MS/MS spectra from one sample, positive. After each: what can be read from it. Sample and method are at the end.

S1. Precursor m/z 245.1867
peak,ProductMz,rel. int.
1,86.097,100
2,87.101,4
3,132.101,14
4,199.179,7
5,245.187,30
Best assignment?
Neutral formula C12H24N2O3 ([M+H]+); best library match Leucylleucine, SMILES CC(C)CC(N)C(=O)NC(CC(C)C)C(=O)O. The isomer H-Leu-Ile-OH (CCC(C)C(NC(=O)C(N)CC(C)C)C(=O)O) fits about as well. Class: Carboxylic acids and derivatives. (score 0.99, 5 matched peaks). RT = 2.7 min.
Fragment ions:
  86.097 C5H12N+
  132.101 C6H14NO2+
  245.187 C12H25N2O3+ precursor

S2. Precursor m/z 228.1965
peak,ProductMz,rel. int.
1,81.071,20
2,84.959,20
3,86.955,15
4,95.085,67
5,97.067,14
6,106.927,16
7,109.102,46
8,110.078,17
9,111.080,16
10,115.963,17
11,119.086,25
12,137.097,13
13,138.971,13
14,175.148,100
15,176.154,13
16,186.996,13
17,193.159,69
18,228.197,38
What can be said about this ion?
Ion formula C13H26NO2+; adduct and structure open. Estimated probability 0.98. RT = 5.6 min.
Fragment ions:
  81.071 C6H9+
  95.085 C7H11+
  109.102 C8H13+
  111.080 C7H11O+
  119.086 C9H11+
  175.148 C13H19+
  193.159 C13H21O+
  228.197 C13H26NO2+ precursor

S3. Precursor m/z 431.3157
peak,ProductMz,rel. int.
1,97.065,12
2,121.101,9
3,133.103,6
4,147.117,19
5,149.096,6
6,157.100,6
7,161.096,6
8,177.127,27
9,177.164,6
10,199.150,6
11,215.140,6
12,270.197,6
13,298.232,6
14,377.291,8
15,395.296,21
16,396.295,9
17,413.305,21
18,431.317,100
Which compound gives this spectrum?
Ion formula C27H43O4+; adduct and structure open. Estimated probability 1.00. RT = 7.7 min.
Fragment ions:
  97.065 C6H9O+
  121.101 C9H13+
  147.117 C11H15+
  149.096 C10H13O+
  161.096 C11H13O+
  177.127 C12H17O+
  177.164 C13H21+
  270.197 C19H26O+•
  395.296 C27H39O2+
  413.305 C27H41O3+
  431.317 C27H43O4+ precursor

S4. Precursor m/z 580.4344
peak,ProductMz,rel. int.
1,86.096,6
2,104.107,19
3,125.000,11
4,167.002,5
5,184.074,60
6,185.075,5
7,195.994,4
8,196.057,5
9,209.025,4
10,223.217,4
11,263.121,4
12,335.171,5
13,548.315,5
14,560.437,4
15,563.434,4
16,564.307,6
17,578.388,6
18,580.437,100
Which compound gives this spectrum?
[M+H]+ of LPC 22:0, C30H62NO7P (rule-based lipid annotation). The spectrum gives chain length, not branching or attachment site. RT = 10.6 min.
Fragment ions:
  86.096 C5H12N+
  104.107 C5H14NO+
  125.000 C2H6O4P+
  184.074 C5H15NO4P+
  580.437 C30H63NO7P+ precursor

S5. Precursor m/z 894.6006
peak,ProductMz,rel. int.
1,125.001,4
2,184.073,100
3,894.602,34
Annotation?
The ion is best explained as C53H85NO8P+. RT = 12.4 min.
Fragment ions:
  125.001 C2H6O4P+
  184.073 C5H15NO4P+
  894.602 C53H85NO8P+ precursor

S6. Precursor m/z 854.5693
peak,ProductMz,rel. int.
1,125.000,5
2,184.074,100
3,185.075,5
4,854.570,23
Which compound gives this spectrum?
Fragments are those of a phosphatidylcholine. Mass fits PC 42:10, C50H80NO8P, as [M+H]+. RT = 12.6 min.
Fragment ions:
  125.000 C2H6O4P+
  184.074 C5H15NO4P+
  854.570 C50H81NO8P+ precursor

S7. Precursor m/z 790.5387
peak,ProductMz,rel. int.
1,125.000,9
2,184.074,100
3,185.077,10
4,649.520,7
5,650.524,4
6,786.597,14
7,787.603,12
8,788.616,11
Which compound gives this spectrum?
Ion formula C45H77NO8P+; adduct and structure open. Likely class: Glycerophospholipids. Estimated probability 0.99. RT = 13.1 min.
Fragment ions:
  125.000 C2H6O4P+
  184.074 C5H15NO4P+
  649.520 C43H69O4+

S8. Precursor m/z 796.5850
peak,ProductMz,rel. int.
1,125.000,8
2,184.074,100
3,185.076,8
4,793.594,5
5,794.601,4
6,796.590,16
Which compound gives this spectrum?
Ion formula C45H83NO8P+; adduct and structure open. Likely class: Glycerophospholipids. Estimated probability 0.99. RT = 13.2 min.
Fragment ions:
  125.000 C2H6O4P+
  184.074 C5H15NO4P+
  796.590 C45H83NO8P+ precursor

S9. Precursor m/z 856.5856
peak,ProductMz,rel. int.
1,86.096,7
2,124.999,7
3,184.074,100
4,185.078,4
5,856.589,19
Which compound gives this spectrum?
Lipid: PC 42:9 (C50H82NO8P, [M+H]+). RT = 13.4 min.
Fragment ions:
  86.096 C5H12N+
  184.074 C5H15NO4P+
  856.589 C50H83NO8P+ precursor

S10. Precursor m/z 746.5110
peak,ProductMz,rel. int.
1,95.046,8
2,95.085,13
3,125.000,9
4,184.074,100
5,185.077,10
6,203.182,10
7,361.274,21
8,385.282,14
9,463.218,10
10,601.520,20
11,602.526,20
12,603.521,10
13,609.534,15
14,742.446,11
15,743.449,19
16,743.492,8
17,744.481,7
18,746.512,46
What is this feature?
Ion formula C41H74NNaO7P+; adduct and structure open. Likely class: Glycerophospholipids. Another ion of the same compound would help confirm this. Estimated probability 0.97. RT = 14.3 min.
Fragment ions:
  95.046 C4H8NaO+
  95.085 C7H11+
  361.274 C23H37O3+
  746.512 C41H74NNaO7P+ precursor

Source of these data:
Organism or sample type: Homo sapiens
Mass spectrometer: maXis 4G
Study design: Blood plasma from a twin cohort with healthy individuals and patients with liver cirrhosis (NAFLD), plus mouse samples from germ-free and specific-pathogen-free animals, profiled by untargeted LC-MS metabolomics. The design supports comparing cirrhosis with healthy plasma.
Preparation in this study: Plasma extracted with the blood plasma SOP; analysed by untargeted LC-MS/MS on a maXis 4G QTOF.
Sample: clinical group: healthy; material: blood plasma
Data set: Nobel twin study blood plasma
